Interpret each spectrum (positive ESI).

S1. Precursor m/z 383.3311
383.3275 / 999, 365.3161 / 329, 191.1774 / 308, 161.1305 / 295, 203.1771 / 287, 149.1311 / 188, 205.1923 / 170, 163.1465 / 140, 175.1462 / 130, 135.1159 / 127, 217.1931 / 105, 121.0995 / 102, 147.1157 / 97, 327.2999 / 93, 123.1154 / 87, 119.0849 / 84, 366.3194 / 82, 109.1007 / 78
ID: Ion formula C27H43O+; adduct and structure open. RT 767 s.
Peak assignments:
- 109.1007 C8H13+
- 119.0849 C9H11+
- 123.1154 C9H15+
- 135.1159 C10H15+
- 147.1157 C11H15+
- 149.1311 C11H17+
- 161.1305 C12H17+
- 163.1465 C12H19+
- 175.1462 C13H19+
- 191.1774 C14H23+
- 203.1771 C15H23+
- 205.1923 C15H25+
- 217.1931 C16H25+
- 365.3161 C27H41+ (loss of H2O)
- 383.3275 C27H43O+ (precursor)

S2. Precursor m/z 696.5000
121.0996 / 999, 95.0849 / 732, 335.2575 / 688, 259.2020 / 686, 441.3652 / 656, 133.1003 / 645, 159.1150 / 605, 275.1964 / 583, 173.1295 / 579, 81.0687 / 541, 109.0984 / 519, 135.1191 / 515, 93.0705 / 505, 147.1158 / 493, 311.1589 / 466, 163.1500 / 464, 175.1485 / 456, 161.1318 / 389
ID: Not annotated. RT 770 s.

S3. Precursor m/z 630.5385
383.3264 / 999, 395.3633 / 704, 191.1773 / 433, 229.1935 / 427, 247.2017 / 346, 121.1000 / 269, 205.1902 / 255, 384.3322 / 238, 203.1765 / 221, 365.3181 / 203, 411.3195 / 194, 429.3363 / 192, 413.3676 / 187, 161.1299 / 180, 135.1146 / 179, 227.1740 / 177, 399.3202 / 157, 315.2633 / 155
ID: Unknown. RT 766 s.

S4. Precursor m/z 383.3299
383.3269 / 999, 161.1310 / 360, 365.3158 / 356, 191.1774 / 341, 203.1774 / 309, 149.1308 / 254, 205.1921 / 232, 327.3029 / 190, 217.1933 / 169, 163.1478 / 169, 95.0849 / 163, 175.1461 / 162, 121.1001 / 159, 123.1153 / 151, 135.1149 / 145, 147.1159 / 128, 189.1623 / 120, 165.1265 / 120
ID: Ion formula C27H43O+; adduct and structure open. Co-elutes with S3, which gives this ion as a fragment: possibly formed in the source. RT 762 s.
Peak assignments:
- 95.0849 C7H11+
- 123.1153 C9H15+
- 135.1149 C10H15+
- 147.1159 C11H15+
- 149.1308 C11H17+
- 161.1310 C12H17+
- 163.1478 C12H19+
- 165.1265 C11H17O+
- 175.1461 C13H19+
- 189.1623 C14H21+
- 191.1774 C14H23+
- 203.1774 C15H23+
- 217.1933 C16H25+
- 327.3029 C24H39+ (loss of C3H4O)
- 365.3158 C27H41+ (loss of H2O)
- 383.3269 C27H43O+ (precursor)

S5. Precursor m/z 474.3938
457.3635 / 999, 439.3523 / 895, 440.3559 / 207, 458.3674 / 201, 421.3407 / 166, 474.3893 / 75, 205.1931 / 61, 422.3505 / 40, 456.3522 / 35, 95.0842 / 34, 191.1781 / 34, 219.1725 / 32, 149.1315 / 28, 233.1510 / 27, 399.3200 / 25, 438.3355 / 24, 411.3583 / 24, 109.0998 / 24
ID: Ion formula C30H52NO3+; adduct and structure open. RT 757 s.
Peak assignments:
- 205.1931 C15H25+
- 421.3407 C30H45O+ (loss of 2 H2O + NH3)
- 439.3523 C30H47O2+ (loss of H2O + NH3)
- 457.3635 C30H49O3+ (loss of NH3)
- 474.3893 C30H52NO3+ (precursor)

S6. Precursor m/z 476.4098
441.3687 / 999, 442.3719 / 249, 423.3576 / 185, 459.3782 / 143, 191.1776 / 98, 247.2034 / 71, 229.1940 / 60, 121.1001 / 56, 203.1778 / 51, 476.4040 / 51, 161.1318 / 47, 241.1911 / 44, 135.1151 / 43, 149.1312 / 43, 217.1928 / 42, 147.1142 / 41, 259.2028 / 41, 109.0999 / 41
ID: C30H54NO3+; most likely C30H50O3 as [M+NH4]+. No structure assigned. RT 766 s.
Peak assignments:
- 109.0999 C8H13+
- 135.1151 C10H15+
- 149.1312 C11H17+
- 161.1318 C12H17+
- 191.1776 C14H23+
- 203.1778 C15H23+
- 217.1928 C16H25+
- 229.1940 C17H25+
- 247.2034 C17H27O+
- 259.2028 C18H27O+
- 423.3576 C30H47O+ (loss of 2 H2O + NH3)
- 441.3687 C30H49O2+ (loss of H2O + NH3)
- 459.3782 C30H51O3+ (loss of NH3)
- 476.4040 C30H54NO3+ (precursor)

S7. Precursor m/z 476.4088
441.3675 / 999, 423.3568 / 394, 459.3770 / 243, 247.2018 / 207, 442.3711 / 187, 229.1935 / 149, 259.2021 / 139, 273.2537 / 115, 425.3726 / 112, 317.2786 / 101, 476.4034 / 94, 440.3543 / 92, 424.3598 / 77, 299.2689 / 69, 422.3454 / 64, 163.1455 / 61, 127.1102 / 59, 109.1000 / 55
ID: C30H54NO3+; most likely C30H50O3 as [M+NH4]+. No structure assigned. RT 763 s.
Peak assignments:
- 109.1000 C8H13+
- 127.1102 C8H15O+
- 229.1935 C17H25+
- 259.2021 C18H27O+
- 423.3568 C30H47O+ (loss of 2 H2O + NH3)
- 441.3675 C30H49O2+ (loss of H2O + NH3)
- 459.3770 C30H51O3+ (loss of NH3)
- 476.4034 C30H54NO3+ (precursor)

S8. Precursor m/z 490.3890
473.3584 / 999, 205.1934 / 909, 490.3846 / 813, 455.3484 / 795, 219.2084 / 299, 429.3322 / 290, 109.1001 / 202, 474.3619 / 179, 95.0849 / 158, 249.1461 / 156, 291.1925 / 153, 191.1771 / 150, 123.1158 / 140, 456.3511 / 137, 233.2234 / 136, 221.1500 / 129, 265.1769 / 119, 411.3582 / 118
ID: C30H52NO4+; most likely C30H48O4 as [M+NH4]+. No structure assigned. RT 761 s.
Peak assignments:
- 95.0849 C7H11+
- 109.1001 C8H13+
- 123.1158 C9H15+
- 191.1771 C14H23+
- 205.1934 C15H25+
- 219.2084 C16H27+
- 233.2234 C17H29+
- 249.1461 C15H21O3+
- 265.1769 C16H25O3+
- 291.1925 C18H27O3+
- 411.3582 C29H47O+ (loss of CH5NO3)
- 429.3322 C28H45O3+ (loss of C2H7NO)
- 455.3484 C30H47O3+ (loss of H2O + NH3)
- 473.3584 C30H49O4+ (loss of NH3)
- 490.3846 C30H52NO4+ (precursor)

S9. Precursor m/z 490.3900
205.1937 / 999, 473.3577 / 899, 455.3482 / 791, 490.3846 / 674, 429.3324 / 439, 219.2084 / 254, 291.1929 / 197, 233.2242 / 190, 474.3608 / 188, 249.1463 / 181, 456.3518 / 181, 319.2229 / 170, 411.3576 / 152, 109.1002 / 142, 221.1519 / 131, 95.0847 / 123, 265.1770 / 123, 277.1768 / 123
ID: C30H52NO4+; most likely C30H48O4 as [M+NH4]+. No structure assigned. RT 762 s.
Peak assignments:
- 95.0847 C7H11+
- 109.1002 C8H13+
- 205.1937 C15H25+
- 219.2084 C16H27+
- 221.1519 C14H21O2+
- 233.2242 C17H29+
- 249.1463 C15H21O3+
- 265.1770 C16H25O3+
- 277.1768 C17H25O3+
- 291.1929 C18H27O3+
- 319.2229 C20H31O3+
- 411.3576 C29H47O+ (loss of CH5NO3)
- 429.3324 C28H45O3+ (loss of C2H7NO)
- 455.3482 C30H47O3+ (loss of H2O + NH3)
- 473.3577 C30H49O4+ (loss of NH3)
- 490.3846 C30H52NO4+ (precursor)

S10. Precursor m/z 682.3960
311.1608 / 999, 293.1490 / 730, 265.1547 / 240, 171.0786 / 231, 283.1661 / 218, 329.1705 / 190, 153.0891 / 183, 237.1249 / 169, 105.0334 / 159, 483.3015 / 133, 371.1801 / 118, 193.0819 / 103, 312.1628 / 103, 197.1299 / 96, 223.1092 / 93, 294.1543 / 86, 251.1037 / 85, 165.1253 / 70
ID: Ion formula C39H56NO9+; adduct and structure open. Class: Prenol lipids. RT 777 s.
Peak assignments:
- 105.0334 C7H5O+
- 153.0891 C9H13O2+
- 165.1253 C11H17O+
- 171.0786 C12H11O+
- 197.1299 C15H17+
- 223.1092 C16H15O+
- 237.1249 C17H17O+
- 251.1037 C17H15O2+
- 283.1661 C19H23O2+
- 311.1608 C20H23O3+
- 329.1705 C20H25O4+

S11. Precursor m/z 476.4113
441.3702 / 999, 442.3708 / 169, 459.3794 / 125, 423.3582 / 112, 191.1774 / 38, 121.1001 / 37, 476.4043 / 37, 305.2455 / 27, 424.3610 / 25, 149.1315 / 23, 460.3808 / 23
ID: C30H54NO3+; most likely C30H50O3 as [M+NH4]+. No structure assigned. RT 768 s.
Peak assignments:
- 423.3582 C30H47O+ (loss of 2 H2O + NH3)
- 441.3702 C30H49O2+ (loss of H2O + NH3)
- 459.3794 C30H51O3+ (loss of NH3)
- 476.4043 C30H54NO3+ (precursor)

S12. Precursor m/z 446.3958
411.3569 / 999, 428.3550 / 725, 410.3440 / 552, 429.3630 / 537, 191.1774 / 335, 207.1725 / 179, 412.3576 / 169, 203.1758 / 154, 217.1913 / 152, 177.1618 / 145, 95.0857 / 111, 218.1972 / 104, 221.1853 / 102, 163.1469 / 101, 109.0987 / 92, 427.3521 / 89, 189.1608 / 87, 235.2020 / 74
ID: No annotation. RT 773 s.

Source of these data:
Organism or sample type: Euphorbia cyparissias
Mass spectrometer: Maxis II q-TOF
Preparation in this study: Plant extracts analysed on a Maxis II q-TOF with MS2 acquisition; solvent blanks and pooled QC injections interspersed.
Project: Various plant parts
